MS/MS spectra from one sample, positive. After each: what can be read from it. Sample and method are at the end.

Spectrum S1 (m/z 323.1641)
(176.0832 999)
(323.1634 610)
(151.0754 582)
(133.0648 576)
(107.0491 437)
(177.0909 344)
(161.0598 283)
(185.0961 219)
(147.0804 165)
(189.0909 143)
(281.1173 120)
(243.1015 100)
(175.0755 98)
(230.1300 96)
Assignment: Fragments: 177.0909 C11H13O2+, 151.0754 C9H11O2+, 133.0648 C9H9O+, 107.0491 C7H7O+. The ion is best explained as C21H23O3+. Observed at 5.7 min.

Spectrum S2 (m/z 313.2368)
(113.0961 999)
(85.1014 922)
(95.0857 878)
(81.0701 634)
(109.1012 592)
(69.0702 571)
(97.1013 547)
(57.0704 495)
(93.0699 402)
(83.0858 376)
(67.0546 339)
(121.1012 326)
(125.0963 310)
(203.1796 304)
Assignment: Peaks explained: 109.1012 C8H13+, 97.1013 C7H13+, 95.0857 C7H11+, 85.1014 C6H13+, 81.0701 C6H9+, 69.0702 C5H9+. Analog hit: MG 16:1 | [M+H]+ | delta -16.0313 | -CH4. Ion C18H33O4+, neutral C18H32O4. Treat the relationship as a lead only. Observed at 5.7 min.

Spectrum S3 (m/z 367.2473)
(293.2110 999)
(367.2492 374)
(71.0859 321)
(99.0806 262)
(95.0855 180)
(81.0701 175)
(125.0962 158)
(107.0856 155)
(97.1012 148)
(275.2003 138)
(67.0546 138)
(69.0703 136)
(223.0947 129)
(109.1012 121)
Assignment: Main product ions: 293.2110 C18H29O3+, 71.0859 C5H11+. Ion formula C21H35O5+; adduct and structure open. Observed at 5.7 min.

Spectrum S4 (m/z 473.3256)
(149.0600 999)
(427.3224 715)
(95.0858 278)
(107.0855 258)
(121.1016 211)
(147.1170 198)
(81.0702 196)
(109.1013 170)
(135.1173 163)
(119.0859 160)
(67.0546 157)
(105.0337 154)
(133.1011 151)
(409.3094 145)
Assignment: Peaks explained: 427.3224 C28H43O3+, 149.0600 C9H9O2+, 95.0858 C7H11+. Ion formula C29H45O5+; adduct and structure open. Observed at 5.8 min.

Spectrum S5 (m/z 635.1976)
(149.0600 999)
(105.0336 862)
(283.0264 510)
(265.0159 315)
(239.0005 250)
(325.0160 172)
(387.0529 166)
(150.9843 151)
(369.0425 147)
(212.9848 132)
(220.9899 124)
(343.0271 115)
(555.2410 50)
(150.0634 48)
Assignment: Not annotated. Observed at 5.8 min.

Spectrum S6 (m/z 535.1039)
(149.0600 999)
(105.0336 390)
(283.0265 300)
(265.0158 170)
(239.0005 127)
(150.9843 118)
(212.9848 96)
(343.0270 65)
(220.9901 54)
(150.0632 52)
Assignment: Not annotated. Observed at 5.8 min.

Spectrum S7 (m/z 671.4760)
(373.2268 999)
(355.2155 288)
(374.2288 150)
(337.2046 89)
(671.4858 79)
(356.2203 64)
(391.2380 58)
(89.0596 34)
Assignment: No annotation. Observed at 5.9 min.

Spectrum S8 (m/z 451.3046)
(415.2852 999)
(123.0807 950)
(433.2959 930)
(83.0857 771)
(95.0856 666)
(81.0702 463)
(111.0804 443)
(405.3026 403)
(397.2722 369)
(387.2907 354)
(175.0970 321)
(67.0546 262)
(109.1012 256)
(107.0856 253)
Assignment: Ion formula probably C26H43O6+. This ion alone may not settle the call. Observed at 5.9 min.

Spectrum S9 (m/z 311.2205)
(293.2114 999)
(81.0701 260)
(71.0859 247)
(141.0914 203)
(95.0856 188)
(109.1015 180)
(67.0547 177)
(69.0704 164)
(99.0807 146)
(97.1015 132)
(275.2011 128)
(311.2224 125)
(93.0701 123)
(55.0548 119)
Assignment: Peaks explained: 293.2114 C18H29O3+, 81.0701 C6H9+, 71.0859 C5H11+. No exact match. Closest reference: 8-hydroxy-8-(3-octyloxiran-2-yl)octanoic acid, CCCCCCCCC1OC1C(O)CCCCCCC(=O)O ([M+H-H2O]+ 297.2424), shifted by +13.9793 (+O -H2). Ion formula C18H31O4+. The scaffold is a hypothesis. Observed at 5.9 min.

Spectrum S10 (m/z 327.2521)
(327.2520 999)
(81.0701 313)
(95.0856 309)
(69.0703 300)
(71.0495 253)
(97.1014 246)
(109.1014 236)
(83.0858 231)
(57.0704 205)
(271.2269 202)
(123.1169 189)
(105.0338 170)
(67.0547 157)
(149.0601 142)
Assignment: Main product ions: 95.0856 C7H11+, 81.0701 C6H9+, 69.0703 C5H9+. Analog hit: MG 16:1 | [M+H-H2O]+ | delta +15.9949 | +O. That gives C19H35O4+. Most simply an extra oxygen (hydroxylated or oxidized form), position undetermined. Treat the relationship as a lead only. Observed at 5.9 min.

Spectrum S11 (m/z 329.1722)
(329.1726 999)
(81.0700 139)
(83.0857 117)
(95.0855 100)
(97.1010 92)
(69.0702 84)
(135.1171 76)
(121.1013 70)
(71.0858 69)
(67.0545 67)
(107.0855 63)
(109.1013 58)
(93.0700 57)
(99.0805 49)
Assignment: Ion formula C18H26NaO4+; adduct and structure open. This ion alone may not settle the call. Observed at 5.9 min.

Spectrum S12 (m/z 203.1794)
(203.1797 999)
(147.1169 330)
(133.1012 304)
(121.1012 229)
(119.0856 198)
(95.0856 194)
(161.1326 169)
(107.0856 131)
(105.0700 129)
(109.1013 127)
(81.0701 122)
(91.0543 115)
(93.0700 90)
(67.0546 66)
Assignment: Peaks explained: 147.1169 C11H15+, 133.1012 C10H13+, 119.0856 C9H11+, 95.0856 C7H11+. Ion formula C15H23+; adduct and structure open. Observed at 6.0 min.

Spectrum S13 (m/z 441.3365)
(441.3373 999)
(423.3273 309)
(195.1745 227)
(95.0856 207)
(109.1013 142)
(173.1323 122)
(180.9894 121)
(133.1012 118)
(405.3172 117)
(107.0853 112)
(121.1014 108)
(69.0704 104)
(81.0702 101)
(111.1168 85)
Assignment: Fragment formulas: 423.3273 C29H43O2+, 195.1745 C13H23O+. Ion formula C29H45O3+; adduct and structure open. Observed at 6.0 min.

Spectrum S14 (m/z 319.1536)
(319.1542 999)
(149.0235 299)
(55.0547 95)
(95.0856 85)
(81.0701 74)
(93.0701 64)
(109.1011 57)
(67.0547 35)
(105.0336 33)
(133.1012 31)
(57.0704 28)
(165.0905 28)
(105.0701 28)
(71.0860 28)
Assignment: Assigned ions: 149.0235 C8H5O3+, 95.0856 C7H11+, 81.0701 C6H9+, 55.0547 C4H7+. Ion formula C18H23O5+; adduct and structure open. Observed at 6.1 min.

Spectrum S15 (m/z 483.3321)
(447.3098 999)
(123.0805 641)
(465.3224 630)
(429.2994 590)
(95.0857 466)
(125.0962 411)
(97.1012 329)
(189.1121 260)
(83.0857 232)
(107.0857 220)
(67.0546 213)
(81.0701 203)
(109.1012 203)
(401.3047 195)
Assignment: Ion formula C27H47O7+; adduct and structure open. Observed at 6.1 min.

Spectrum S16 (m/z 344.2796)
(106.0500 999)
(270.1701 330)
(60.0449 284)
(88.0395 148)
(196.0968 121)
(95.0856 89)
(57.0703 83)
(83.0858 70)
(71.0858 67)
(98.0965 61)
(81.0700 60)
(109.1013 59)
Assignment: Main product ions: 106.0500 C3H8NO3+, 60.0449 C2H6NO+. Ion formula C19H38NO4+; adduct and structure open. Observed at 6.1 min.

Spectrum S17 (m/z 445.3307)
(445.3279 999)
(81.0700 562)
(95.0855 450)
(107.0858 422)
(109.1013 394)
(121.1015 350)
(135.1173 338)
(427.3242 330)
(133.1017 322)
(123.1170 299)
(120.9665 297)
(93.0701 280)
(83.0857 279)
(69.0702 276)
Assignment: Peaks explained: 135.1173 C10H15+, 133.1017 C10H13+, 109.1013 C8H13+, 107.0858 C8H11+, 95.0855 C7H11+, 81.0700 C6H9+. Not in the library, but it fragments like Ergosterol peroxide (CC(C)C(C)C=CC(C)C1CCC2C1(C)CCC1C23C=CC2(CC(O)CCC12C)OO3) offset by +15.9949 = +O. Ion C28H45O4+, neutral C28H44O4. Suggests an extra oxygen (hydroxylated or oxidized form). The link is tentative. Observed at 6.1 min.

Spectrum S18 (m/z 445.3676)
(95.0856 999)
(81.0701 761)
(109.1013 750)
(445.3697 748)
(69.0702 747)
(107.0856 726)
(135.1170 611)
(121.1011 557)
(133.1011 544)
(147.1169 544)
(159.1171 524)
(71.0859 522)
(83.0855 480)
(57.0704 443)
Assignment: Main product ions: 109.1013 C8H13+, 95.0856 C7H11+, 81.0701 C6H9+. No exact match. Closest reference: Cholestan-3-One, CC(C)CCCC(C)C1CCC2C3CCC4CC(=O)CCC4(C)C3CCC12C ([M+H]+ 387.3621), shifted by +58.0055 (+C2H2O2). So [M+H]+ of C29H48O3. The link is tentative. Observed at 6.2 min.

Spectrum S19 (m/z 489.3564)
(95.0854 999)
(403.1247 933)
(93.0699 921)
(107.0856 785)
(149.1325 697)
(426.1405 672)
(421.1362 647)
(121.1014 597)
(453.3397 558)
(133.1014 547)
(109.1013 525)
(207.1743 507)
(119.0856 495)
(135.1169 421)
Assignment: Fragments: 149.1325 C11H17+, 107.0856 C8H11+, 95.0854 C7H11+, 93.0699 C7H9+. Ion formula C30H49O5+; adduct and structure open. Observed at 6.2 min.

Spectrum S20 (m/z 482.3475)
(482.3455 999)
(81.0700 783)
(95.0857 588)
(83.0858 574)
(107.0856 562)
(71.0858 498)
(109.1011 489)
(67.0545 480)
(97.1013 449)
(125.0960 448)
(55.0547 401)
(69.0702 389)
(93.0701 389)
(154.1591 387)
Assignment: Main product ions: 109.1011 C8H13+, 107.0856 C8H11+, 95.0857 C7H11+, 83.0858 C6H11+, 81.0700 C6H9+, 71.0858 C5H11+. Ion formula C27H48NO6+; adduct and structure open. Observed at 6.3 min.

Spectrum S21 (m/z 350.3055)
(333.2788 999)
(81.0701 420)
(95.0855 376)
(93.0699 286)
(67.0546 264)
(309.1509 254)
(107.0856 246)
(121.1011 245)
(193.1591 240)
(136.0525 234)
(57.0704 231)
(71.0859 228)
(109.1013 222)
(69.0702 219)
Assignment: Fragment formulas: 333.2788 C22H37O2+, 95.0855 C7H11+, 81.0701 C6H9+. Ion formula C22H40NO2+; adduct and structure open. Observed at 6.3 min.

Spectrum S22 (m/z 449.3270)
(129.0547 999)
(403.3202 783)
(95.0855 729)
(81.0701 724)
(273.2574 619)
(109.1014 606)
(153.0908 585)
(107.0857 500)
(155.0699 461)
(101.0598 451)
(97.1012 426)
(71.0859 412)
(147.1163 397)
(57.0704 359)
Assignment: Fragment formulas: 403.3202 C26H43O3+, 273.2574 C20H33+, 129.0547 C6H9O3+, 109.1014 C8H13+, 95.0855 C7H11+, 81.0701 C6H9+. Level 4: C27H45O5+. Observed at 6.3 min.

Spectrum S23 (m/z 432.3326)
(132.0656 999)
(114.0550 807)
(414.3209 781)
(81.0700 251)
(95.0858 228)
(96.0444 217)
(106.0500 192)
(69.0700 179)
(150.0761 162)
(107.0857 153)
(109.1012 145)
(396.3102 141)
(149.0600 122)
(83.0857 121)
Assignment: Best formula C23H45NO6 as [M+H]+; not identified further. Observed at 6.3 min.

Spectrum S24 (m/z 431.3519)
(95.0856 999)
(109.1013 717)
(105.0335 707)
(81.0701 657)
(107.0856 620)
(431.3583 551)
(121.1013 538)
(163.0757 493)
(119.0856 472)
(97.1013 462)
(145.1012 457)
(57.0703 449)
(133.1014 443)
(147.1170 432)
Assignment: Assigned ions: 109.1013 C8H13+, 107.0856 C8H11+, 95.0856 C7H11+, 81.0701 C6H9+. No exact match. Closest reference: 22R-hydroxycholesterol (LMST01010086), CC(C)CCC(O)C(C)C1CCC2C3CC=C4CC(O)CCC4(C)C3CCC12C ([M+H-H2O]+ 385.3465), shifted by +46.0055 (+CH2O2). Ion formula C28H47O3+. The link is tentative. Observed at 6.3 min.

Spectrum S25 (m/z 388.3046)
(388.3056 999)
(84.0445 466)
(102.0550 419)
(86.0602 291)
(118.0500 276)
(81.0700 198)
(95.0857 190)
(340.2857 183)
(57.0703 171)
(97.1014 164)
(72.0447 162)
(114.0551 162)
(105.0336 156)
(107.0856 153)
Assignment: Peaks explained: 102.0550 C4H8NO2+, 86.0602 C4H8NO+, 84.0445 C4H6NO+. Ion formula C21H42NO5+; adduct and structure open. Observed at 6.4 min.

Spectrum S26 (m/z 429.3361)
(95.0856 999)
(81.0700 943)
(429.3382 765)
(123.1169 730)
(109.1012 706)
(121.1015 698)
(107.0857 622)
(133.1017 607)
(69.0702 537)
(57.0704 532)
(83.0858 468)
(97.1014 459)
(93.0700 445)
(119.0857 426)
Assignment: Fragments: 123.1169 C9H15+, 109.1012 C8H13+, 95.0856 C7H11+, 81.0700 C6H9+. C28H45O3+; most likely C28H44O3 as [M+H]+. No structure assigned. Observed at 6.4 min.

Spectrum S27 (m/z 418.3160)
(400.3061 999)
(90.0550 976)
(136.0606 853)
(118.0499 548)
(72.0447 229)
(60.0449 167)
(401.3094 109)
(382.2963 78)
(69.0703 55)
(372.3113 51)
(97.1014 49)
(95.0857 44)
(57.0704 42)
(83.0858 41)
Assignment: Main product ions: 400.3061 C22H42NO5+, 90.0550 C3H8NO2+. C22H44NO6+; most likely C22H43NO6 as [M+H]+. No structure assigned. Observed at 6.4 min.

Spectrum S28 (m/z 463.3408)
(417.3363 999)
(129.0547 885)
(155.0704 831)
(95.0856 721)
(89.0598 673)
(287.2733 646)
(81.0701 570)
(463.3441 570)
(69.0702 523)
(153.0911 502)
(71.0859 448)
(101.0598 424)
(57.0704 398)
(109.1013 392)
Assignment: Main product ions: 417.3363 C27H45O3+, 287.2733 C21H35+, 155.0704 C8H11O3+, 129.0547 C6H9O3+, 95.0856 C7H11+, 81.0701 C6H9+. Ion formula C28H47O5+; adduct and structure open. Observed at 6.6 min.

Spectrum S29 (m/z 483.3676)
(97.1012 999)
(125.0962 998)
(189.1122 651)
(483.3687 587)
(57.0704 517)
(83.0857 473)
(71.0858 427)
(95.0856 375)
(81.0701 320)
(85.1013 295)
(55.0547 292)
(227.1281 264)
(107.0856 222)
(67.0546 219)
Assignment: Fragments: 189.1122 C9H17O4+, 125.0962 C8H13O+, 97.1012 C7H13+, 83.0857 C6H11+, 71.0858 C5H11+, 57.0704 C4H9+. Best formula C28H50O6 as [M+H]+; not identified further. Observed at 6.7 min.

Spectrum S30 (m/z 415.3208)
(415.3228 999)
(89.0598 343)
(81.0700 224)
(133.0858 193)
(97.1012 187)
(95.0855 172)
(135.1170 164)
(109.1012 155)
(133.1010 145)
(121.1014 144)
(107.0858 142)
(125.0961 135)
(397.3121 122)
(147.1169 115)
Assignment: Fragment formulas: 135.1170 C10H15+, 97.1012 C7H13+, 95.0855 C7H11+, 81.0700 C6H9+. Ion formula C27H43O3+; adduct and structure open. Observed at 6.7 min.

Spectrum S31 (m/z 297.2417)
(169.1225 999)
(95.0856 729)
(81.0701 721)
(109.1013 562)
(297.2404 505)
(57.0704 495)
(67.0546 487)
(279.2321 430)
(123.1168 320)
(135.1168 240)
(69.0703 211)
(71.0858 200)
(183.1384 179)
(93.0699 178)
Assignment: No confident match or formula. Observed at 6.8 min.

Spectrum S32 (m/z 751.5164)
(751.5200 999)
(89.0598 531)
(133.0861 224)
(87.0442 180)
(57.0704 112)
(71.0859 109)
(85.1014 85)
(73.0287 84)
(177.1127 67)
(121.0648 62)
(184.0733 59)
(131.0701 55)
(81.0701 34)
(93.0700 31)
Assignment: C37H76NaO13+; most likely C37H76O13 as [M+Na]+. No structure assigned. This ion alone may not settle the call. Observed at 6.9 min.

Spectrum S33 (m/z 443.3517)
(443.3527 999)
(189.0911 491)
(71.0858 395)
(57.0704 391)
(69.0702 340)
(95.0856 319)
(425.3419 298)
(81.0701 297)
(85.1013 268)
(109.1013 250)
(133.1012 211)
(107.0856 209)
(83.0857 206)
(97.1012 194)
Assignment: Fragment formulas: 425.3419 C29H45O2+, 189.0911 C12H13O2+, 95.0856 C7H11+, 71.0858 C5H11+, 69.0702 C5H9+, 57.0704 C4H9+. Ion formula C29H47O3+; adduct and structure open. Class: Steroids and steroid derivatives. Observed at 6.9 min.

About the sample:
Acquired on: Q Exactive
Study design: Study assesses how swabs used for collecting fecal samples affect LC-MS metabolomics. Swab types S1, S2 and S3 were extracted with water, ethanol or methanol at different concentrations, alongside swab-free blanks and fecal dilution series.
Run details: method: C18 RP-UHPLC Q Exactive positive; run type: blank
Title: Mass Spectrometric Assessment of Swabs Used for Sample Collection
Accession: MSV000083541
